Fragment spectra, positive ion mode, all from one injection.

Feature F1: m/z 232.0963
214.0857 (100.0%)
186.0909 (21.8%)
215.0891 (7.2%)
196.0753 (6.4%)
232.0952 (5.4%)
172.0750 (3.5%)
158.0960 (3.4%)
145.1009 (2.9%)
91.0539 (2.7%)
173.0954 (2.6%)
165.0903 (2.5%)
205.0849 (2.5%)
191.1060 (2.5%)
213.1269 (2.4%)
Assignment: C13H14NO3+; most likely C13H13NO3 as [M+H]+. No structure assigned. Retention 3.5 min.
Peak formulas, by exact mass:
- 186.0909: C12H12NO+ (CH2O2 lost)
- 196.0753: C13H10NO+ (2 H2O lost)
- 214.0857: C13H12NO2+ (H2O lost)
- 232.0952: precursor

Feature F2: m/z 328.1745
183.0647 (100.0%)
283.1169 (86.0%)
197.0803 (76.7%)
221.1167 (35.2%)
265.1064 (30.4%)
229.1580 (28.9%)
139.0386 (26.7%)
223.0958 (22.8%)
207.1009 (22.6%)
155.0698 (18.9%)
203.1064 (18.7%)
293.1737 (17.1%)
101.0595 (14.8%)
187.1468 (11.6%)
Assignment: C16H26NO6+; most likely C16H22O6 as [M+NH4]+. No structure assigned. Retention 3.5 min.
Peak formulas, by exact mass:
- 101.0595: C5H9O2+
- 139.0386: C7H7O3+
- 155.0698: C8H11O3+
- 183.0647: C9H11O4+
- 187.1468: C14H19+
- 197.0803: C10H13O4+
- 203.1064: C13H15O2+
- 207.1009: C12H15O3+
- 221.1167: C13H17O3+
- 223.0958: C12H15O4+
- 265.1064: C14H17O5+ (C2H9NO lost)
- 283.1169: C14H19O6+ (C2H7N lost)

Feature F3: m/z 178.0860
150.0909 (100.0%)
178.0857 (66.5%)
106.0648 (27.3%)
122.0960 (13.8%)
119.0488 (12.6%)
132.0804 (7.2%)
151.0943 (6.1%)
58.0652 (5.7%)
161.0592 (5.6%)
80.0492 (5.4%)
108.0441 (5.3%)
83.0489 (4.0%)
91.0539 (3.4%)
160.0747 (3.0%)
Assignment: Ion formula C10H12NO2+; adduct and structure open. Retention 3.5 min.
Peak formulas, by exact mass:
- 58.0652: C3H8N+
- 80.0492: C5H6N+ (C5H6O2 lost)
- 106.0648: C7H8N+ (C3H4O2 lost)
- 108.0441: C6H6NO+ (C4H6O lost)
- 119.0488: C8H7O+ (C2H5NO lost)
- 122.0960: C8H12N+ (C2O2 lost)
- 132.0804: C9H10N+ (CH2O2 lost)
- 150.0909: C9H12NO+ (CO lost)
- 161.0592: C10H9O2+ (NH3 lost)
- 178.0857: precursor

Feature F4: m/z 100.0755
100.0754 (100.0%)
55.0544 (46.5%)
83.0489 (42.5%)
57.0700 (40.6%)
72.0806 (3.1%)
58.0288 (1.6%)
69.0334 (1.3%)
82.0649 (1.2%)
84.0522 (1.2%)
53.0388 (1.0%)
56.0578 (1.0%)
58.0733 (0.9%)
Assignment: Ion formula C5H10NO+; adduct and structure open. Retention 3.6 min.
Peak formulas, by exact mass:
- 55.0544: C4H7+ (CH3NO lost)
- 57.0700: C4H9+ (HNCO lost)
- 72.0806: C4H10N+ (CO lost)
- 83.0489: C5H7O+ (NH3 lost)
- 100.0754: precursor

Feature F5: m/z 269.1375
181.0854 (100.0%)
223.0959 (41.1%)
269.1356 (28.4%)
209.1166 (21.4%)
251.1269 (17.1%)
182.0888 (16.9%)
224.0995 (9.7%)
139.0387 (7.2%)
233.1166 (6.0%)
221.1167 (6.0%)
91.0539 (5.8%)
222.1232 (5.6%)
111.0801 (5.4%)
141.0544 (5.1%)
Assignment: Ion formula C14H21O5+; adduct and structure open. Possibly formed in the source. Retention 3.6 min.
Peak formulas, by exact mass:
- 91.0539: C7H7+
- 111.0801: C7H11O+
- 139.0387: C7H7O3+
- 141.0544: C7H9O3+
- 181.0854: C10H13O3+ (C4H8O2 lost)
- 209.1166: C12H17O3+ (C2H4O2 lost)
- 221.1167: C13H17O3+ (CH4O2 lost)
- 223.0959: C12H15O4+ (C2H6O lost)
- 233.1166: C14H17O3+ (2 H2O lost)
- 251.1269: C14H19O4+ (H2O lost)
- 269.1356: precursor

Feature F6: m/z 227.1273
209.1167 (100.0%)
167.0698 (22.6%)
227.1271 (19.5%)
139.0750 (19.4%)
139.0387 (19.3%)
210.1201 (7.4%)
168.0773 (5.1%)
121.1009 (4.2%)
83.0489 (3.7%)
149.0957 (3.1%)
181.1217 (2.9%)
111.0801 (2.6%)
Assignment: Ion formula C12H19O4+; adduct and structure open. Class: Pyrans. Retention 3.6 min.
Peak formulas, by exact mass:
- 139.0387: C7H7O3+ (C5H12O lost)
- 139.0750: C8H11O2+ (C4H8O2 lost)
- 167.0698: C9H11O3+ (C3H8O lost)
- 209.1167: C12H17O3+ (H2O lost)
- 227.1271: precursor

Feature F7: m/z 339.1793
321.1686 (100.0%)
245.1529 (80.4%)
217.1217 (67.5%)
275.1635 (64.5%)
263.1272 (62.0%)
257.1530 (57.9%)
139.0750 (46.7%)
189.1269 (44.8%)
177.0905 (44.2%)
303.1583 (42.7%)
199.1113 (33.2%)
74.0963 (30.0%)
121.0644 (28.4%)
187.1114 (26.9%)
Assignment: Ion formula C18H27O6+; adduct and structure open. Retention 3.6 min.
Peak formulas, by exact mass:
- 121.0644: C8H9O+
- 139.0750: C8H11O2+
- 177.0905: C11H13O2+
- 187.1114: C13H15O+
- 189.1269: C13H17O+
- 217.1217: C14H17O2+
- 245.1529: C16H21O2+ (C2H6O4 lost)
- 257.1530: C17H21O2+ (CH6O4 lost)
- 263.1272: C15H19O4+ (C3H8O2 lost)
- 275.1635: C17H23O3+ (CH2O2 + H2O lost)
- 303.1583: C18H23O4+ (2 H2O lost)
- 321.1686: C18H25O5+ (H2O lost)

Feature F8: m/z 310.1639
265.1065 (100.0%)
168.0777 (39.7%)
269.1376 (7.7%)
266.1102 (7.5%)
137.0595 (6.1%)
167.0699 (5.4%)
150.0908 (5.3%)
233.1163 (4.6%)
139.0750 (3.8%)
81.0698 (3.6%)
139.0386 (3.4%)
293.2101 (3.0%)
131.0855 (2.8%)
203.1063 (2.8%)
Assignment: Ion formula C16H24NO5+; adduct and structure open. Retention 3.6 min.
Peak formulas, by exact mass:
- 137.0595: C8H9O2+
- 150.0908: C9H12NO+
- 167.0699: C9H11O3+
- 168.0777: C9H12O3+•
- 233.1163: C14H17O3+ (C2H7NO2 lost)
- 265.1065: C14H17O5+ (C2H7N lost)
- 269.1376: C14H21O5+ (C2H3N lost)

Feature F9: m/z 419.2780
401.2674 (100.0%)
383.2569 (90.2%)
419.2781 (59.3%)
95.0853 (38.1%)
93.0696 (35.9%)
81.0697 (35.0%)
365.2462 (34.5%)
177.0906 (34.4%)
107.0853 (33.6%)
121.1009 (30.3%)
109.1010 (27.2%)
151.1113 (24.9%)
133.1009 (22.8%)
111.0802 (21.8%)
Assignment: C25H39O5+; most likely C25H38O5 as [M+H]+. No structure assigned. Retention 3.6 min.
Peak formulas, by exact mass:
- 81.0697: C6H9+
- 93.0696: C7H9+
- 95.0853: C7H11+
- 107.0853: C8H11+
- 109.1010: C8H13+
- 111.0802: C7H11O+
- 133.1009: C10H13+
- 151.1113: C10H15O+
- 177.0906: C11H13O2+
- 365.2462: C25H33O2+ (3 H2O lost)
- 383.2569: C25H35O3+ (2 H2O lost)
- 401.2674: C25H37O4+ (H2O lost)
- 419.2781: precursor

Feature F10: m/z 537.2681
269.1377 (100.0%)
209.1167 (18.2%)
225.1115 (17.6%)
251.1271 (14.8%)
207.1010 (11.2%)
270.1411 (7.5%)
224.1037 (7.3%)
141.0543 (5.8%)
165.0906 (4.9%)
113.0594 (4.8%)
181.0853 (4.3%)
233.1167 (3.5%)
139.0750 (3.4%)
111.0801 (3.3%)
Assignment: Ion formula C28H41O10+; adduct and structure open. Retention 3.6 min.
Peak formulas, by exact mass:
- 113.0594: C6H9O2+
- 141.0543: C7H9O3+
- 165.0906: C10H13O2+
- 181.0853: C10H13O3+
- 207.1010: C12H15O3+
- 209.1167: C12H17O3+
- 225.1115: C12H17O4+
- 251.1271: C14H19O4+
- 269.1377: C14H21O5+

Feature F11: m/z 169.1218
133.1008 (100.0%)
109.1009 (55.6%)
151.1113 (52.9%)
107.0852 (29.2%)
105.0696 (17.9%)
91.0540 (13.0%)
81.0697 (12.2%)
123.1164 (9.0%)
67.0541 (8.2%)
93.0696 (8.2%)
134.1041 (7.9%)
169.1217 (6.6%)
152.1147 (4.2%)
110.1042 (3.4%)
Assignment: Ion formula C10H17O2+; adduct and structure open. Retention 3.6 min.
Peak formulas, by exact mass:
- 67.0541: C5H7+
- 81.0697: C6H9+ (C4H8O2 lost)
- 91.0540: C7H7+ (C3H10O2 lost)
- 93.0696: C7H9+ (C3H8O2 lost)
- 105.0696: C8H9+ (C2H8O2 lost)
- 107.0852: C8H11+ (C2H6O2 lost)
- 109.1009: C8H13+ (C2H4O2 lost)
- 123.1164: C9H15+ (CH2O2 lost)
- 133.1008: C10H13+ (2 H2O lost)
- 151.1113: C10H15O+ (H2O lost)
- 169.1217: precursor

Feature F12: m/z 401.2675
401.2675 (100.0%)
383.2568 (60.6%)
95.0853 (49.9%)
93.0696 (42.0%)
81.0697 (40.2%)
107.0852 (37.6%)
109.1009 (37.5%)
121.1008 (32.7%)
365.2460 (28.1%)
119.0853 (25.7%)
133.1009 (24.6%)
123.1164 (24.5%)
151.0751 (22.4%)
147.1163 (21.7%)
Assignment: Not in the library, but it fragments like terpestacin (CC1=CCC2(C)C(=O)C(=O)C(=C(C)CO)C2CCC(C)C(O)CCC(C)=CCC1) offset by -2.0157 = -H2. So [M+H]+ of C25H36O4. The formula is firmer than the structure. May be an in-source fragment of F9. Retention 3.6 min.
Peak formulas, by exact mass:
- 81.0697: C6H9+
- 93.0696: C7H9+
- 95.0853: C7H11+
- 107.0852: C8H11+
- 109.1009: C8H13+
- 119.0853: C9H11+
- 123.1164: C9H15+
- 133.1009: C10H13+
- 147.1163: C11H15+
- 151.0751: C9H11O2+
- 365.2460: C25H33O2+ (2 H2O lost)
- 383.2568: C25H35O3+ (H2O lost)
- 401.2675: precursor

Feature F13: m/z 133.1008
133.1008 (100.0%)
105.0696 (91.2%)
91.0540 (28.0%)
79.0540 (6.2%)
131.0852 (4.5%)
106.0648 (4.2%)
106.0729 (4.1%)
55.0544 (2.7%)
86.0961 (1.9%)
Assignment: Ion formula C10H13+; adduct and structure open. May be an in-source fragment of F9. Retention 3.6 min.
Peak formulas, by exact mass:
- 79.0540: C6H7+ (C4H6 lost)
- 91.0540: C7H7+ (C3H6 lost)
- 105.0696: C8H9+ (C2H4 lost)
- 133.1008: precursor

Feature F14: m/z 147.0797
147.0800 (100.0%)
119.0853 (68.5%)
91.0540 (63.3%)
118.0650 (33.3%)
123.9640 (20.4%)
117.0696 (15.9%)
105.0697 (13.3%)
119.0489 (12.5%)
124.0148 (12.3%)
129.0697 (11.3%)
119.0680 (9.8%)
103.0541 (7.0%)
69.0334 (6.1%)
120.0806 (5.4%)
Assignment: Ion formula C10H11O+; adduct and structure open. Retention 3.7 min.
Peak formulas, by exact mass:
- 69.0334: C4H5O+ (C6H6 lost)
- 91.0540: C7H7+ (C3H4O lost)
- 103.0541: C8H7+ (C2H4O lost)
- 105.0697: C8H9+ (C2H2O lost)
- 117.0696: C9H9+ (CH2O lost)
- 119.0489: C8H7O+ (C2H4 lost)
- 119.0853: C9H11+ (CO lost)
- 129.0697: C10H9+ (H2O lost)
- 147.0800: precursor

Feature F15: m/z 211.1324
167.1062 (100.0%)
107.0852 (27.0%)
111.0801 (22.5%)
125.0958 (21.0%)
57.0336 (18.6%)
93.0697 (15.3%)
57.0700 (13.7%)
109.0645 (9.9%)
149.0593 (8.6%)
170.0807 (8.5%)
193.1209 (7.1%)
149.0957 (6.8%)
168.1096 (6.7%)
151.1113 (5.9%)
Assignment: Ion formula C12H19O3+; adduct and structure open. Retention 3.7 min.
Peak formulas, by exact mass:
- 57.0336: C3H5O+
- 57.0700: C4H9+
- 93.0697: C7H9+
- 107.0852: C8H11+
- 109.0645: C7H9O+
- 111.0801: C7H11O+
- 125.0958: C8H13O+ (C4H6O2 lost)
- 149.0593: C9H9O2+ (C3H10O lost)
- 149.0957: C10H13O+ (C2H6O2 lost)
- 151.1113: C10H15O+ (C2H4O2 lost)
- 167.1062: C10H15O2+ (C2H4O lost)
- 193.1209: C12H17O2+ (H2O lost)

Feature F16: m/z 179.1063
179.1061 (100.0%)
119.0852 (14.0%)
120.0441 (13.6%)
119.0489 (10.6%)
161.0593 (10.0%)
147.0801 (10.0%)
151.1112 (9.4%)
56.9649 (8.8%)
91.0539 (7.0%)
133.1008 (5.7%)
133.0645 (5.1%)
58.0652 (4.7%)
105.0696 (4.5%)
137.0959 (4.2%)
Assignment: Ion formula C11H15O2+; adduct and structure open. Retention 3.7 min.
Peak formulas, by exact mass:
- 91.0539: C7H7+ (C4H8O2 lost)
- 105.0696: C8H9+ (C3H6O2 lost)
- 119.0489: C8H7O+ (C3H8O lost)
- 119.0852: C9H11+ (C2H4O2 lost)
- 133.0645: C9H9O+ (C2H6O lost)
- 133.1008: C10H13+ (CH2O2 lost)
- 137.0959: C9H13O+ (C2H2O lost)
- 147.0801: C10H11O+ (CH4O lost)
- 151.1112: C10H15O+ (CO lost)
- 179.1061: precursor

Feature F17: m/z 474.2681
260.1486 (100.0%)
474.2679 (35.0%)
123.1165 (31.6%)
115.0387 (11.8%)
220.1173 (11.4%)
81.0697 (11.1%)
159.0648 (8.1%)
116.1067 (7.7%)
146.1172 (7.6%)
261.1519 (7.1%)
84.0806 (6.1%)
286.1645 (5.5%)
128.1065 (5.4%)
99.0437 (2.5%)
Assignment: C23H40NO9+; most likely C23H39NO9 as [M+H]+. No structure assigned. Retention 3.7 min.
Peak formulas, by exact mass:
- 81.0697: C6H9+
- 84.0806: C5H10N+
- 115.0387: C5H7O3+
- 116.1067: C6H14NO+
- 123.1165: C9H15+
- 128.1065: C7H14NO+
- 146.1172: C7H16NO2+
- 159.0648: C7H11O4+
- 220.1173: C9H18NO5+
- 260.1486: C12H22NO5+
- 286.1645: C14H24NO5+
- 474.2679: precursor
Possible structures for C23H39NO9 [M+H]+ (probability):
- COC(=O)CCC(=O)OCCOCCN1C(C)(C)CC(OC(=O)CCC(=O)OC)CC1(C)C (in silico), p=0.22
- other, p=0.78

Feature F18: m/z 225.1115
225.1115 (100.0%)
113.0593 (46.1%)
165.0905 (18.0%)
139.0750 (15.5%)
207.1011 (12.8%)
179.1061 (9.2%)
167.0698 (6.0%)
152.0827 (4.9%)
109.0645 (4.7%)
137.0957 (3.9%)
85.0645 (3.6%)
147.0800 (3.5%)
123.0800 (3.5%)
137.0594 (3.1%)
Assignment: Ion formula C12H17O4+; adduct and structure open. Retention 3.7 min.
Peak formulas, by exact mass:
- 85.0645: C5H9O+
- 109.0645: C7H9O+
- 113.0593: C6H9O2+
- 123.0800: C8H11O+
- 137.0594: C8H9O2+ (C4H8O2 lost)
- 137.0957: C9H13O+ (C3H4O3 lost)
- 139.0750: C8H11O2+ (C4H6O2 lost)
- 147.0800: C10H11O+ (C2H6O3 lost)
- 152.0827: C9H12O2+•
- 165.0905: C10H13O2+ (C2H4O2 lost)
- 167.0698: C9H11O3+ (C3H6O lost)
- 179.1061: C11H15O2+ (CH2O2 lost)
- 207.1011: C12H15O3+ (H2O lost)
- 225.1115: precursor

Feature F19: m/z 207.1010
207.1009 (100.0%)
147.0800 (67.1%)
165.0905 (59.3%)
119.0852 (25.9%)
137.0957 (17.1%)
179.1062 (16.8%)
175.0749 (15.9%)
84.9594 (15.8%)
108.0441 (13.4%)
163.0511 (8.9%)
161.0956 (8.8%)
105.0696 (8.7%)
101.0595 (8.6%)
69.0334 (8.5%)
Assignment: Level 4: C12H15O3+. Retention 3.7 min.
Peak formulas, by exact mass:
- 69.0334: C4H5O+
- 101.0595: C5H9O2+
- 105.0696: C8H9+
- 119.0852: C9H11+ (C3H4O3 lost)
- 137.0957: C9H13O+ (C3H2O2 lost)
- 147.0800: C10H11O+ (C2H4O2 lost)
- 161.0956: C11H13O+ (CH2O2 lost)
- 165.0905: C10H13O2+ (C2H2O lost)
- 175.0749: C11H11O2+ (CH4O lost)
- 179.1062: C11H15O2+ (CO lost)
- 207.1009: precursor

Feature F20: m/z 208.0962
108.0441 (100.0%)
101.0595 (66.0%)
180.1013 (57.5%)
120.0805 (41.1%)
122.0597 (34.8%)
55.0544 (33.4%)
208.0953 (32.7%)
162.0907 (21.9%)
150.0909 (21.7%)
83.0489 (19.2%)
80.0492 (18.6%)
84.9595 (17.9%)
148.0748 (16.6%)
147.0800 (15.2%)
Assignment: Ion formula C11H14NO3+; adduct and structure open. Retention 3.7 min.
Peak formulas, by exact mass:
- 55.0544: C4H7+
- 80.0492: C5H6N+
- 83.0489: C5H7O+
- 101.0595: C5H9O2+
- 108.0441: C6H6NO+
- 120.0805: C8H10N+ (C3H4O3 lost)
- 122.0597: C7H8NO+ (C4H6O2 lost)
- 147.0800: C10H11O+ (CH3NO2 lost)
- 148.0748: C9H10NO+ (C2H4O2 lost)
- 150.0909: C9H12NO+ (C2H2O2 lost)
- 162.0907: C10H12NO+ (CH2O2 lost)
- 180.1013: C10H14NO2+ (CO lost)
- 208.0953: precursor

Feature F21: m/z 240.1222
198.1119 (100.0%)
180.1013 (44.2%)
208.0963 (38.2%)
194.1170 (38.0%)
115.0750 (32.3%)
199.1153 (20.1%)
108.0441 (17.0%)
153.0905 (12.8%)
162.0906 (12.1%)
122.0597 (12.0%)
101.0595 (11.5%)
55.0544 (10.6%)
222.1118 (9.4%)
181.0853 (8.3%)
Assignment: C12H18NO4+; most likely C12H17NO4 as [M+H]+. No structure assigned. Retention 3.7 min.
Peak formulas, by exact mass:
- 55.0544: C4H7+
- 101.0595: C5H9O2+
- 108.0441: C6H6NO+
- 115.0750: C6H11O2+
- 122.0597: C7H8NO+
- 153.0905: C9H13O2+ (C3H5NO2 lost)
- 162.0906: C10H12NO+ (C2H6O3 lost)
- 180.1013: C10H14NO2+ (C2H4O2 lost)
- 181.0853: C10H13O3+ (C2H5NO lost)
- 194.1170: C11H16NO2+ (CH2O2 lost)
- 198.1119: C10H16NO3+ (C2H2O lost)
- 208.0963: C11H14NO3+ (CH4O lost)
- 222.1118: C12H16NO3+ (H2O lost)

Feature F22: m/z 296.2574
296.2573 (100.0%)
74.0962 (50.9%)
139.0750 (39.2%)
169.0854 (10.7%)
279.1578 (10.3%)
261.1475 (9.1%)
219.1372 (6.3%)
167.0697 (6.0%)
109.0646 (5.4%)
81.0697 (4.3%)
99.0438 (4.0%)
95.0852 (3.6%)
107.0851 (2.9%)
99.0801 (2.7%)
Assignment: Ion formula C18H34NO2+; adduct and structure open. Retention 3.8 min.
Peak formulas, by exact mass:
- 81.0697: C6H9+
- 95.0852: C7H11+
- 99.0438: C5H7O2+
- 99.0801: C6H11O+
- 107.0851: C8H11+
- 109.0646: C7H9O+
- 139.0750: C8H11O2+
- 296.2573: precursor

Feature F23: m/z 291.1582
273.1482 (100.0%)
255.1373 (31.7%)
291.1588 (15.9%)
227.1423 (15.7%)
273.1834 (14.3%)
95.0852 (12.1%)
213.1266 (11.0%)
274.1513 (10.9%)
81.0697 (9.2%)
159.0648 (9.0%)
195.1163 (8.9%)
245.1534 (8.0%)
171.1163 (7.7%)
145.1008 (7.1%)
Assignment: C17H23O4+; most likely C17H22O4 as [M+H]+. No structure assigned. Retention 3.8 min.
Peak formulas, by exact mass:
- 81.0697: C6H9+
- 95.0852: C7H11+
- 145.1008: C11H13+
- 159.0648: C7H11O4+
- 171.1163: C13H15+
- 195.1163: C15H15+ (C2H8O4 lost)
- 213.1266: C15H17O+ (C2H6O3 lost)
- 227.1423: C16H19O+ (CH2O2 + H2O lost)
- 245.1534: C16H21O2+ (CH2O2 lost)
- 255.1373: C17H19O2+ (2 H2O lost)
- 273.1482: C17H21O3+ (H2O lost)
- 291.1588: precursor
Possible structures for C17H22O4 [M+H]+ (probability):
- Platensic Acid, CC12CC34C=CC(=O)C(C)(CCC(=O)O)C3C(CC1C4)O2, p=0.22
- 13-Hydroxyplatencinic Acid, C=C1CC23C=CC(=O)C(C)(CCC(=O)O)C2CC1CC3O, p=0.07
- other, p=0.71

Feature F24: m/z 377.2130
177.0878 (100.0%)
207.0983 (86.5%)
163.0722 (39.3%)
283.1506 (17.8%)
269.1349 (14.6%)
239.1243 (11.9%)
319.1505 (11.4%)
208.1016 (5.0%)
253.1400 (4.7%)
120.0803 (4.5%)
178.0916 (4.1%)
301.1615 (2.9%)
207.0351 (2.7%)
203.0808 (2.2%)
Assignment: C14H28N6O6, [M+H]+, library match (level 2). SMILES COCN(CO)c1nc(N(COC)COC)nc(N(COC)COC)n1. Retention 3.8 min.
Peak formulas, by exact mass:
- 163.0722: C6H7N6+
- 177.0878: C7H9N6+
- 207.0983: C8H11N6O+
- 283.1506: C11H19N6O3+ (C3H10O3 lost)
- 301.1615: C11H21N6O4+ (C3H8O2 lost)

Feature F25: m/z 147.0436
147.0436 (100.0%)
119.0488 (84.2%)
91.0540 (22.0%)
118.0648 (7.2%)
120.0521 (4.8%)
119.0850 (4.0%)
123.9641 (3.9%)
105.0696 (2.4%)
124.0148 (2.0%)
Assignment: Ion formula C9H7O2+; adduct and structure open. Retention 3.9 min.
Peak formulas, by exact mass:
- 91.0540: C7H7+ (C2O2 lost)
- 119.0488: C8H7O+ (CO lost)
- 147.0436: precursor

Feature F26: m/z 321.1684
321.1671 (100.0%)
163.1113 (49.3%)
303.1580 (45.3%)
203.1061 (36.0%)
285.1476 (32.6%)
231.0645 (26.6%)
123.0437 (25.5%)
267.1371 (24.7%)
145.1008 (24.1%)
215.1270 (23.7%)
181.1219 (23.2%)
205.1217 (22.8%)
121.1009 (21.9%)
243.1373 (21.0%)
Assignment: C18H25O5+; most likely C18H24O5 as [M+H]+. No structure assigned. Retention 3.9 min.
Peak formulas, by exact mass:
- 123.0437: C7H7O2+
- 145.1008: C11H13+
- 163.1113: C11H15O+
- 181.1219: C11H17O2+
- 203.1061: C13H15O2+
- 205.1217: C13H17O2+
- 215.1270: C11H19O4+
- 243.1373: C16H19O2+ (C2H6O3 lost)
- 267.1371: C18H19O2+ (3 H2O lost)
- 285.1476: C18H21O3+ (2 H2O lost)
- 303.1580: C18H23O4+ (H2O lost)
- 321.1671: precursor
Possible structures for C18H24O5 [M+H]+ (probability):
- Tricycloalternarene a, CC(CCC(=O)O)C1=CCC2(C)OC3=C(CC12)C(=O)C(O)CC3, p=0.08
- Tricycloalternarene L, CC(CCC(=O)O)C1=CCC2(C)OC3=C(CC12)C(=O)CCC3O, p=0.06
- other, p=0.86

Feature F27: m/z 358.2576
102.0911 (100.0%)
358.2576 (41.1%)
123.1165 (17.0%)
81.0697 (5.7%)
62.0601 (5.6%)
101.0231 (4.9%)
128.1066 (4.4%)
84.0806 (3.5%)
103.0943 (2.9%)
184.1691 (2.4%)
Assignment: Best ion formula, uncertain: C19H36NO5+. Retention 3.9 min.
Peak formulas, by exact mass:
- 62.0601: C2H8NO+
- 81.0697: C6H9+
- 101.0231: C4H5O3+
- 102.0911: C5H12NO+
- 123.1165: C9H15+
- 128.1066: C7H14NO+
- 358.2576: precursor
Possible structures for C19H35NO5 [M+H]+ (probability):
- CCCCOC(=O)CCC(=O)OC1CC(C)(C)N(CCO)C(C)(C)C1 (in silico), p=0.12
- other, p=0.88

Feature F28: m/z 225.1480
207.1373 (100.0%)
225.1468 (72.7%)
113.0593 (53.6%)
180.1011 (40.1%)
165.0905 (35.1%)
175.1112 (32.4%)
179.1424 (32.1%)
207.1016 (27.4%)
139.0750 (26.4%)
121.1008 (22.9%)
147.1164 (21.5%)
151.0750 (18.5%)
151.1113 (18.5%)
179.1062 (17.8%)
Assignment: C13H21O3+; most likely C13H20O3 as [M+H]+. No structure assigned. Retention 3.9 min.
Peak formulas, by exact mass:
- 113.0593: C6H9O2+
- 139.0750: C8H11O2+ (C5H10O lost)
- 147.1164: C11H15+ (C2H6O3 lost)
- 151.0750: C9H11O2+ (C4H10O lost)
- 151.1113: C10H15O+ (C3H6O2 lost)
- 165.0905: C10H13O2+ (C3H8O lost)
- 175.1112: C12H15O+ (CH6O2 lost)
- 179.1062: C11H15O2+ (C2H6O lost)
- 179.1424: C12H19O+ (CH2O2 lost)
- 207.1373: C13H19O2+ (H2O lost)
- 225.1468: precursor
Possible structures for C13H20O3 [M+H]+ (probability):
- COC1=C(C)C(=O)C(=CC(C)(C)O)C1(C)C, p=0.07
- Methyl jasmonate, CCC=CCC1C(=O)CCC1CC(=O)OC, p=0.05
- other, p=0.88

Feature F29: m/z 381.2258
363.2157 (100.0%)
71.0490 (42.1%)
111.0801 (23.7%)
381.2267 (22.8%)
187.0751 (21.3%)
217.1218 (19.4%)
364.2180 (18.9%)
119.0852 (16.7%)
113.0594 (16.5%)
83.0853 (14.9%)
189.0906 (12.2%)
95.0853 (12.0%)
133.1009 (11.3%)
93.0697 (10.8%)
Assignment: Best ion formula, uncertain: C21H33O6+. Retention 3.9 min.
Peak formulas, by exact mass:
- 71.0490: C4H7O+
- 83.0853: C6H11+
- 93.0697: C7H9+
- 95.0853: C7H11+
- 111.0801: C7H11O+
- 113.0594: C6H9O2+
- 119.0852: C9H11+
- 133.1009: C10H13+
- 187.0751: C12H11O2+
- 189.0906: C12H13O2+
- 217.1218: C14H17O2+
- 363.2157: C21H31O5+ (H2O lost)
- 381.2267: precursor

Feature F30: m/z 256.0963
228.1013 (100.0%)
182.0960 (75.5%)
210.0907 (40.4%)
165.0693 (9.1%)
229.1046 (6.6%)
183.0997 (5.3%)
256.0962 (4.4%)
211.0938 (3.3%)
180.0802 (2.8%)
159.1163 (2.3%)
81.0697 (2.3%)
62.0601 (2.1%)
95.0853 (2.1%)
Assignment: Ion formula C15H14NO3+; adduct and structure open. Retention 3.9 min.
Peak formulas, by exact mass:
- 165.0693: C13H9+ (C2H5NO3 lost)
- 182.0960: C13H12N+ (C2H2O3 lost)
- 210.0907: C14H12NO+ (CH2O2 lost)
- 228.1013: C14H14NO2+ (CO lost)
- 256.0962: precursor

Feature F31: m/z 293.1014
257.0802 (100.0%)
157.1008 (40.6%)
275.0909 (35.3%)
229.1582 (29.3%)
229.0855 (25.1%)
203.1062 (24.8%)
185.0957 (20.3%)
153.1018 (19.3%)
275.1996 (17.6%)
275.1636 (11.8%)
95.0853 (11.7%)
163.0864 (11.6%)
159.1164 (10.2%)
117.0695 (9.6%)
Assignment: Ion formula C15H17O6+; adduct and structure open. Retention 4.0 min.
Peak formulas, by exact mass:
- 95.0853: C7H11+
- 117.0695: C9H9+
- 157.1008: C12H13+
- 159.1164: C12H15+
- 185.0957: C13H13O+
- 203.1062: C13H15O2+ (C2H2O4 lost)
- 229.0855: C14H13O3+ (CH2O2 + H2O lost)
- 257.0802: C15H13O4+ (2 H2O lost)
- 275.0909: C15H15O5+ (H2O lost)
Possible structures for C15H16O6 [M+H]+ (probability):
- Altenuene, COc1cc(O)c2c(c1)C1=CC(O)C(O)CC1(C)OC2=O, p=0.26
- other, p=0.74

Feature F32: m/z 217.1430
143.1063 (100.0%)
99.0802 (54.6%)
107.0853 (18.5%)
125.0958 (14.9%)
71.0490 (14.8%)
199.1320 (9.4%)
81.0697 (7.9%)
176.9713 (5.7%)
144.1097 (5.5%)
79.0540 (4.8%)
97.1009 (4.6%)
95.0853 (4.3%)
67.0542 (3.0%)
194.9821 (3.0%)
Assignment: C11H21O4+; most likely C11H20O4 as [M+H]+. No structure assigned. Retention 4.0 min.
Peak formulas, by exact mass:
- 71.0490: C4H7O+
- 79.0540: C6H7+
- 81.0697: C6H9+
- 95.0853: C7H11+
- 97.1009: C7H13+
- 99.0802: C6H11O+
- 107.0853: C8H11+
- 125.0958: C8H13O+ (C3H8O3 lost)
- 143.1063: C8H15O2+ (C3H6O2 lost)
- 199.1320: C11H19O3+ (H2O lost)

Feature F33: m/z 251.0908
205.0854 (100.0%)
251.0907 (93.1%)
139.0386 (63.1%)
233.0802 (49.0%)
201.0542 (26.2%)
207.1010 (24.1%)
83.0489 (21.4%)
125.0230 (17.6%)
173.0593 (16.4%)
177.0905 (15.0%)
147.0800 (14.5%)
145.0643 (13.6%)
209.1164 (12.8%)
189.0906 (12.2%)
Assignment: C13H15O5+; most likely C13H14O5 as [M+H]+. No structure assigned. Retention 4.0 min.
Peak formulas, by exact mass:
- 83.0489: C5H7O+
- 125.0230: C6H5O3+
- 139.0386: C7H7O3+
- 145.0643: C10H9O+
- 147.0800: C10H11O+
- 173.0593: C11H9O2+ (C2H6O3 lost)
- 177.0905: C11H13O2+ (C2H2O3 lost)
- 189.0906: C12H13O2+ (CH2O3 lost)
- 201.0542: C12H9O3+ (CH6O2 lost)
- 205.0854: C12H13O3+ (CH2O2 lost)
- 207.1010: C12H15O3+ (CO2 lost)
- 233.0802: C13H13O4+ (H2O lost)
- 251.0907: precursor

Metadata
Organism: Alternaria
Instrument: Q Exactive
Study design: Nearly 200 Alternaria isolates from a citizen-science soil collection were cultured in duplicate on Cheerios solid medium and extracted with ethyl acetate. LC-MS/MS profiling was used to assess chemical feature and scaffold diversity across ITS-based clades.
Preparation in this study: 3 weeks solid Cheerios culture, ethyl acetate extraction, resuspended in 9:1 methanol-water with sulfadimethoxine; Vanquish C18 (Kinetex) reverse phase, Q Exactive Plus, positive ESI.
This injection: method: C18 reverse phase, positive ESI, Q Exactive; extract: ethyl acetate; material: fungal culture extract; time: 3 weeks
Data set: Chemical and Genetic Fungal Diversity
